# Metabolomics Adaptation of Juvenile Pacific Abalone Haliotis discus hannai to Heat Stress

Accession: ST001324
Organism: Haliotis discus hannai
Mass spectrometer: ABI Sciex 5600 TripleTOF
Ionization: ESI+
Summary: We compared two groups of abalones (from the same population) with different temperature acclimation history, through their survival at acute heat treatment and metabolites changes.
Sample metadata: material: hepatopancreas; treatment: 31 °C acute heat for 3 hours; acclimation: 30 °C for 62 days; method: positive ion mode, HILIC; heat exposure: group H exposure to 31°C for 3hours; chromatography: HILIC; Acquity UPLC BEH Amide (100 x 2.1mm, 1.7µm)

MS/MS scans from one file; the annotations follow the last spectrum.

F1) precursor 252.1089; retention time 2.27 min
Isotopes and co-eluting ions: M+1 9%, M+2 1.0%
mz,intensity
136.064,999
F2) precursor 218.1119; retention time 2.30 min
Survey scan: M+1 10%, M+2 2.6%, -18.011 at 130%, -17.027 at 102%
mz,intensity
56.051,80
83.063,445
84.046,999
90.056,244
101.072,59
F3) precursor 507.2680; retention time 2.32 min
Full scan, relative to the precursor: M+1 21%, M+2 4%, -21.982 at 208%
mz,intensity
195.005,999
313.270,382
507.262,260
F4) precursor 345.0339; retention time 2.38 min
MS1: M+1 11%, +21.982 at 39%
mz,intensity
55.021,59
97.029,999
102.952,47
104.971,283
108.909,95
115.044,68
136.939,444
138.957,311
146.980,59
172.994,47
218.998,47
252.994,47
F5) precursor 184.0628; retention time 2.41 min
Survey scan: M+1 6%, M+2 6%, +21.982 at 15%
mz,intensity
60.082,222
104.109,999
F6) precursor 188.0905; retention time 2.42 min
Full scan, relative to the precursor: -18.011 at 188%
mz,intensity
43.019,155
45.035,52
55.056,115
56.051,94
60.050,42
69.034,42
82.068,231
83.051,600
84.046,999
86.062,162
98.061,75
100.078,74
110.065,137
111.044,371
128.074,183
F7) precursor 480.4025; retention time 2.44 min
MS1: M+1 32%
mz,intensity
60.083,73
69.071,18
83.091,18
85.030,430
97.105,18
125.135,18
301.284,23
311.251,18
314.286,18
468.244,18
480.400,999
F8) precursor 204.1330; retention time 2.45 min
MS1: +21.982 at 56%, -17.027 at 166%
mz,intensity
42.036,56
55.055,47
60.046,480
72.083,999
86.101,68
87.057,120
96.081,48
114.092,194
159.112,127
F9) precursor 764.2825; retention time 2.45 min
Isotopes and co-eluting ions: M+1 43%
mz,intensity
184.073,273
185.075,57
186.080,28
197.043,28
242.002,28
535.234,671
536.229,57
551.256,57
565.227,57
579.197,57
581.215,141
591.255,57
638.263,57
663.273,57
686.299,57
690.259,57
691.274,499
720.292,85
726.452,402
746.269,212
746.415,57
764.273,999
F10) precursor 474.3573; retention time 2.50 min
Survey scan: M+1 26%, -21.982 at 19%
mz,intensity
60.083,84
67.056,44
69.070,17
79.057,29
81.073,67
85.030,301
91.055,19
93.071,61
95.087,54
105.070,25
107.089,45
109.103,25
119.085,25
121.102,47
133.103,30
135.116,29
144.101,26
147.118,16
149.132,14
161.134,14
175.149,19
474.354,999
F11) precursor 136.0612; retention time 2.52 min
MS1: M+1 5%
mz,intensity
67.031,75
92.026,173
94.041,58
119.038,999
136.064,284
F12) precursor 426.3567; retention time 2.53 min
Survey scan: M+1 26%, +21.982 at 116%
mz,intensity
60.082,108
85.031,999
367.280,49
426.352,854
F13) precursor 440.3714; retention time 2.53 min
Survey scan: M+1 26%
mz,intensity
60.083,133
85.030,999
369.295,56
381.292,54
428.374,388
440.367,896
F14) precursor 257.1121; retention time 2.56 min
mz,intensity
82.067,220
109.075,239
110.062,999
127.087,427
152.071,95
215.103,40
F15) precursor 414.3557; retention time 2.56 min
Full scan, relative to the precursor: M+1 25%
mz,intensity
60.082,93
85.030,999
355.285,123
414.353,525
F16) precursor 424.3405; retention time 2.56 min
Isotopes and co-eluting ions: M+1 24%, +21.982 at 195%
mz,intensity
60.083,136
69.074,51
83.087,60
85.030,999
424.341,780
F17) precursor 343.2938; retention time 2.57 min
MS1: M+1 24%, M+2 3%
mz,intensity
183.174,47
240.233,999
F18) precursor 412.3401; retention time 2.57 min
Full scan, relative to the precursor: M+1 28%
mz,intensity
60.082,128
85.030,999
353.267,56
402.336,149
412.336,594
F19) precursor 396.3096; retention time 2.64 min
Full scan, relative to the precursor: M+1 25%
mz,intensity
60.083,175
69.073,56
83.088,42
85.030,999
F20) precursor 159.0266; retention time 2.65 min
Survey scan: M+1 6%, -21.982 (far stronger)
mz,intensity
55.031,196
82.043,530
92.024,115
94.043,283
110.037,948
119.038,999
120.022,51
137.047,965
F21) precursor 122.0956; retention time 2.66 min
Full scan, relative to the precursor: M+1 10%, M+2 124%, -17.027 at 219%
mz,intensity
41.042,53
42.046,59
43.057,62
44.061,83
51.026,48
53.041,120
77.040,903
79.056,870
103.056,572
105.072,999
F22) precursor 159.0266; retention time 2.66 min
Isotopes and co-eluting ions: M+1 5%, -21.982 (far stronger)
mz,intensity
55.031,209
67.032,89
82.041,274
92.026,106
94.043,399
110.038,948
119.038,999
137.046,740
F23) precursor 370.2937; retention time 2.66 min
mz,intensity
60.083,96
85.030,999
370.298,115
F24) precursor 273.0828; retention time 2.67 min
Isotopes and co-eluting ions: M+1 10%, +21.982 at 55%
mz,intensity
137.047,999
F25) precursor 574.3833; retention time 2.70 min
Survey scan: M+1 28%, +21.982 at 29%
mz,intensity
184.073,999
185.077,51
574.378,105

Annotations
F1 (252.1089): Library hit: Deoxyadenosine; C10H13N5O3; [M+H]+; Nc1ncnc2c1ncn2C1CC(O)C(CO)O1. The isomer 5'-deoxyadenosine (CC1OC(n2cnc3c(N)ncnc32)C(O)C1O) fits about as well. Class: Nucleosides, nucleotides, and analogues / Purine nucleosides.
Peak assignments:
136.064 C5H6N5+
F2 (218.1119): C8H16N3O4+; most likely C8H15N3O4 as [M+H]+. No structure assigned. Likely class: Carboxylic acids and derivatives. Estimated probability 0.93.
Peak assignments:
56.051 C3H6N+
84.046 C4H6NO+
90.056 C3H8NO2+
101.072 C4H9N2O+
Structure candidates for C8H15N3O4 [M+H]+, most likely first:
H-Gln-Ala-OH, CC(NC(=O)C(N)CCC(N)=O)C(=O)O, p=0.39
something else, p=0.61
F3 (507.2680): [M+Na]+ of LPG 16:0, C22H45O9P.
Peak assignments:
195.005 C3H9NaO6P+
F4 (345.0339): Unassigned.
F5 (184.0628): The ion is C5H14NO4S+. Likely class: Organic sulfuric acids and derivatives.
Peak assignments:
60.082 C3H10N+
104.109 C5H14NO+ (loss of SO3)
F6 (188.0905): The ion is C8H14NO4+. Estimated probability 1.00.
Peak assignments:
43.019 C2H3O+
45.035 C2H5O+
55.056 C4H7+
56.051 C3H6N+
69.034 C4H5O+
83.051 C5H7O+
84.046 C4H6NO+
86.062 C4H8NO+
98.061 C5H8NO+ (loss of C3H6O3)
111.044 C6H7O2+ (loss of C2H7NO2)
F7 (480.4025): acylcarnitine; CAR 22:2; C29H53NO4; [M+H]+. Double-bond position and branching are not determined.
Peak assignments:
69.071 C5H9+
85.030 C4H5O2+
125.135 C9H17+
F8 (204.1330): C8H18N3O3+; most likely C8H17N3O3 as [M+H]+. No structure assigned. Likely class: Carboxylic acids and derivatives. Estimated probability 1.00.
Peak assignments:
55.055 C4H7+
60.046 C2H6NO+
72.083 C4H10N+
87.057 C3H7N2O+
96.081 C6H10N+
114.092 C6H12NO+ (loss of C2H6N2O2)
Structure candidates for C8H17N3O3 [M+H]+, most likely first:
CC(C)C(NC(=O)C(N)CO)C(N)=O (in silico), p=0.24
something else, p=0.76
F9 (764.2825): No confident match or formula.
F10 (474.3573): Best formula C29H47NO4 as [M+H]+; not identified further.
Peak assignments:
69.070 C5H9+
85.030 C4H5O2+
91.055 C7H7+
93.071 C7H9+
95.087 C7H11+
105.070 C8H9+
109.103 C8H13+
119.085 C9H11+
121.102 C9H13+
133.103 C10H13+
147.118 C11H15+
149.132 C11H17+
161.134 C12H17+
175.149 C13H19+
F11 (136.0612): Adenine, C5H5N5, [M+H]+, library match (level 2). SMILES Nc1ncnc2[nH]cnc12. Compound class: Imidazopyrimidines.
Peak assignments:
67.031 C3H3N2+ (loss of C2H3N3)
92.026 C4H2N3+ (loss of CH4N2)
94.041 C4H4N3+ (loss of CH2N2)
119.038 C5H3N4+ (loss of NH3)
136.064 precursor
F12 (426.3567): Lipid CAR 18:1 (C25H47NO4, [M+H]+), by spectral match. Belongs to acylcarnitine.
F13 (440.3714): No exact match. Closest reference: CAR 18:2 ([M+H]+ 424.3421), shifted by +16.0313 (+CH4). (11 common, 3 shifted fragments) That gives C26H49NO4 ([M+H]+). The formula is firmer than the structure.
Peak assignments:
85.030 C4H5O2+
F14 (257.1121): The ion is C11H17N2O5+. Likely class: Carboxylic acids and derivatives.
Peak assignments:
82.067 C5H8N+
110.062 C6H8NO+
127.087 C6H11N2O+
152.071 C8H10NO2+
215.103 C9H15N2O4+ (loss of C2H2O)
F15 (414.3557): Fragments are those of a acylcarnitine. Mass fits CAR 17:0, C24H47NO4, as [M+H]+. The spectrum gives chain length, not branching or attachment site.
Peak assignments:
60.082 C3H10N+
85.030 C4H5O2+
355.285 C21H39O4+ (loss of C3H9N)
F16 (424.3405): C25H45NO4, seen as [M+H]+: CAR 18:2. Double-bond position and branching are not determined. (acylcarnitine).
Peak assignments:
83.087 C6H11+
85.030 C4H5O2+
424.341 precursor
F17 (343.2938): The ion is C19H39N2O3+. Likely class: Carboxylic acids and derivatives. Estimated probability 1.00.
Peak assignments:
183.174 C12H23O+
240.233 C15H30NO+
F18 (412.3401): acylcarnitine; CAR 17:1; C24H45NO4; [M+H]+.
Peak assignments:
60.082 C3H10N+
85.030 C4H5O2+
F19 (396.3096): The ion is C23H42NO4+. Likely class: Fatty Acyls.
Peak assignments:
85.030 C4H5O2+
F20 (159.0266): Unassigned.
F21 (122.0956): Level 2: Phenethylamine | C8H11N | [M+H]+ | NCCc1ccccc1 The spectrum does not separate it from Phenylethylamine (CC(N)c1ccccc1). Compound class: Benzenoids > Benzene and substituted derivatives.
Peak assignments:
77.040 C6H5+ (loss of C2H7N)
79.056 C6H7+ (loss of C2H5N)
105.072 C8H9+ (loss of NH3)
F22 (159.0266): Unknown.
F23 (370.2937): Lipid: CAR 14:1 (C21H39NO4, [M+H]+).
Peak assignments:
85.030 C4H5O2+
370.298 precursor
F24 (273.0828): The ion is C10H9N8O2+. Likely class: Imidazopyrimidines.
Peak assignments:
137.047 C5H5N4O+
F25 (574.3833): The ion is C30H57NO7P+. Likely class: Glycerophospholipids. Estimated probability 0.98.
Peak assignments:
184.073 C5H15NO4P+
